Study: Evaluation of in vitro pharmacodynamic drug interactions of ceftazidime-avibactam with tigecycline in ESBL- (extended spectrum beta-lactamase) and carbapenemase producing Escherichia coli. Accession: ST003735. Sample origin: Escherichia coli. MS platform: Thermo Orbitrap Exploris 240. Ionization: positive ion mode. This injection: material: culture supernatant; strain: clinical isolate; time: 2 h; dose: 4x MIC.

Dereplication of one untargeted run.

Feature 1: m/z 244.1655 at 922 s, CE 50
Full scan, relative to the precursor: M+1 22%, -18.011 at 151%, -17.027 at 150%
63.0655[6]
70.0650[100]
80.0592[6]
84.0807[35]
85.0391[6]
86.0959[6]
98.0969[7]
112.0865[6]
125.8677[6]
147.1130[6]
Ion C11H22N3O3+, likely [M+H]+ of C11H21N3O3; structure open. Class: Carboxylic acids and derivatives. Estimated probability 0.96.
Ranked candidates for C11H21N3O3 [M+H]+: 0.16 Lysylproline, NCCCCC(N)C(=O)N1CCCC1C(=O)O | 0.14 prolyllysine, NCCCCC(NC(=O)C1CCCN1)C(=O)O | 0.70 not listed

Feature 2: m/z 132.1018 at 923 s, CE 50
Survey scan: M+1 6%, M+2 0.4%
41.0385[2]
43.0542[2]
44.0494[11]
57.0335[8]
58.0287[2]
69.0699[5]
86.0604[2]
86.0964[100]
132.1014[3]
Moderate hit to Leucine, C(C(C)C)C(N)C(=O)O; C6H13NO2 as [M+H]+. The formula is firmer than the structure. Alternative with the same formula: Norleucine (CCCCC(N)C(=O)O). Compound class: Carboxylic acids and derivatives.

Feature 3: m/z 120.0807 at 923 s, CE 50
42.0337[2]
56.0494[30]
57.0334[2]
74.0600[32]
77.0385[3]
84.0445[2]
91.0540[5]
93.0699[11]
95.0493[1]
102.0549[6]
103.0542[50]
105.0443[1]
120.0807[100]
Composition C8H10N+; not identified further. Possibly formed in the source. Estimated probability 1.00.

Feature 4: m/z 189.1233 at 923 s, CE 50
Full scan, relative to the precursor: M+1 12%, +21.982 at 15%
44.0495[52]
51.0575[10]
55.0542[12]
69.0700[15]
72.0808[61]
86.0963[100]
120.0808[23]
Composition C8H17N2O3+; not identified further. Class: Carboxylic acids and derivatives. Possibly formed in the source. Estimated probability 1.00.

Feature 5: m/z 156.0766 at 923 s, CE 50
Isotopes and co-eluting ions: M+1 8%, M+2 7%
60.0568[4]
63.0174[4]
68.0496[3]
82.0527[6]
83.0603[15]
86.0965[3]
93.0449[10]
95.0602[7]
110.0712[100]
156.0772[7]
[M+H]+, C6H9N3O2, O=C(O)C(N)Cc1cnc[nH]1, histidine [level 2]

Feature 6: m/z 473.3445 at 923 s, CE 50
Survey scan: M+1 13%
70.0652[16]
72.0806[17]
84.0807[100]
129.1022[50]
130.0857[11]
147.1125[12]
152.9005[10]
Ion formula probably C22H45N6O5+. Estimated probability 0.77.

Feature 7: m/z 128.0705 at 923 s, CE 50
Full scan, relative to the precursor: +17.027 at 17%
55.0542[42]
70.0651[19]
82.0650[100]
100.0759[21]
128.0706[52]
Composition C6H10NO2+; not identified further. Estimated probability 1.00.
Ranked candidates: 0.31 O=C(O)C1=NCCCC1 as [M+H]+ | 0.07 Isoguvacine, O=C(O)C1=CCNCC1 as [M+H]+ | 0.04 O=C(O)C1CCC(O)CN1 as [M+H-H2O]+ | 0.04 4-Methylene-proline, C=C1CNC(C(=O)O)C1 as [M+H]+ | 0.54 not listed

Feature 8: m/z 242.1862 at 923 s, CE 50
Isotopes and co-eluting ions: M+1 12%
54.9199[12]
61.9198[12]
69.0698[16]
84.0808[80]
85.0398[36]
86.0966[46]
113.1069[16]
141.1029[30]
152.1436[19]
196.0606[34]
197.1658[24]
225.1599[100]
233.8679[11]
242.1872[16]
Ion C12H24N3O2+, likely [M+H]+ of C12H23N3O2; structure open. Estimated probability 0.73.
Ranked candidates for C12H23N3O2 [M+H]+: 0.34 3-(4-aminobutyl)-6-(2-methylpropyl)piperazine-2,5-dione, CC(C)CC1NC(=O)C(CCCCN)NC1=O | 0.12 3-(4-aminobutyl)-6-[(2S)-butan-2-yl]piperazine-2,5-dione, CCC(C)C1NC(=O)C(CCCCN)NC1=O (in silico) | 0.54 not listed

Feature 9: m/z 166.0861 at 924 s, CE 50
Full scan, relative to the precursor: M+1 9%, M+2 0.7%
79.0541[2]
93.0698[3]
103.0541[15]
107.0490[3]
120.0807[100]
Phenylalanine, C9H11NO2, [M+H]+, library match (level 2). SMILES C(c1ccccc1)C(N)C(=O)O

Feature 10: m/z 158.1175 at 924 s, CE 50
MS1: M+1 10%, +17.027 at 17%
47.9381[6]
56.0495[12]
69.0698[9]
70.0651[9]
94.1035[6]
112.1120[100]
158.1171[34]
Ion C8H16NO2+, likely [M+H]+ of C8H15NO2; structure open. Class: Carboxylic acids and derivatives. Estimated probability 0.84.
Ranked candidates for C8H15NO2 [M+H]+: 0.18 2-(ethenylamino)-4-methylpentanoic acid, C=CNC(CC(C)C)C(=O)O | 0.09 2-methyl-4-(2-methylpropyl)-1,3-oxazolidin-5-one, CC(C)CC1NC(C)OC1=O | 0.06 2-(pentylideneamino)propanoic acid, CCCCC=NC(C)C(=O)O | 0.05 C=CNC(C(=O)O)C(C)CC (in silico) | 0.62 not listed

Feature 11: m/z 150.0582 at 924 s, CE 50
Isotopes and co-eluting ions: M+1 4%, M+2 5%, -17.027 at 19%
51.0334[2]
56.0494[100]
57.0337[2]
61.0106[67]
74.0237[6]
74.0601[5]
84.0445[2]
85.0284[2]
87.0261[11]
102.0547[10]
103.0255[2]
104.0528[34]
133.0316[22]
[M+H]+, C5H11NO2S, CSCCC(N)C(=O)O, Methionine [level 2]

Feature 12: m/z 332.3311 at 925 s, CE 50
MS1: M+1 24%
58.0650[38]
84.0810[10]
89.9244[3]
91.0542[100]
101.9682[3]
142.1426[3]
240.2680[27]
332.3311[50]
Composition C23H42N+; not identified further. Class: Benzene and substituted derivatives. Estimated probability 1.00.

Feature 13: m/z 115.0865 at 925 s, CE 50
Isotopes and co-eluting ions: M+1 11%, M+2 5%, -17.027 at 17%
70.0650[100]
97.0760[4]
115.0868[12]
Composition C5H11N2O+; not identified further. Class: Carboxylic acids and derivatives. Possibly formed in the source. Estimated probability 1.00.

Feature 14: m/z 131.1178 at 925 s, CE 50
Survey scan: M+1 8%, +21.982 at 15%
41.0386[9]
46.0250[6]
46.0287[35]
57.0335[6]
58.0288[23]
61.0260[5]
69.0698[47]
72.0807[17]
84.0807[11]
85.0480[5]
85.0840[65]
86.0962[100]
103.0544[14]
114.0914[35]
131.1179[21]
Ion C6H15N2O+, likely [M+H]+ of C6H14N2O; structure open. Class: Carboxylic acids and derivatives. Estimated probability 0.96.
Ranked candidates for C6H14N2O [M+H]+: 0.45 N-(5-aminopentyl)formamide, NCCCCCNC=O | 0.55 not listed

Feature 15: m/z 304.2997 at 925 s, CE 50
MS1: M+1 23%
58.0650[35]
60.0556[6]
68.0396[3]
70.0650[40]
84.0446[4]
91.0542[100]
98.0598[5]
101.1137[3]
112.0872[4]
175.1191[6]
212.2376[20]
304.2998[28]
Composition C21H38N+; not identified further. Class: Benzene and substituted derivatives. Estimated probability 1.00.

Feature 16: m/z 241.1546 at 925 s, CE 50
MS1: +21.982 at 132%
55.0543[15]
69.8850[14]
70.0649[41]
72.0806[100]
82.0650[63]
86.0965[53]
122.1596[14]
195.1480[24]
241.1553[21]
Composition C12H21N2O3+; not identified further. Class: Carboxylic acids and derivatives. Estimated probability 1.00.

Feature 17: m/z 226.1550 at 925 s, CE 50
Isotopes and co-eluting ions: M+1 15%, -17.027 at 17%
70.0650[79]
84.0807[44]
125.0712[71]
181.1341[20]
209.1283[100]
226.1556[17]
Ion C11H20N3O2+, likely [M+H]+ of C11H19N3O2; structure open. Class: Carboxylic acids and derivatives. Estimated probability 0.82.
Ranked candidates for C11H19N3O2 [M+H]+: 0.30 NCCCCC1NC(=O)C2CCCN2C1=O | 0.70 not listed

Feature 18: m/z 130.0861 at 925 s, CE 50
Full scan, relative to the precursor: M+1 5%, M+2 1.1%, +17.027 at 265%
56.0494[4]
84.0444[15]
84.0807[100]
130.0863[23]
Composition C6H12NO2+; not identified further. Possibly formed in the source. Estimated probability 1.00.
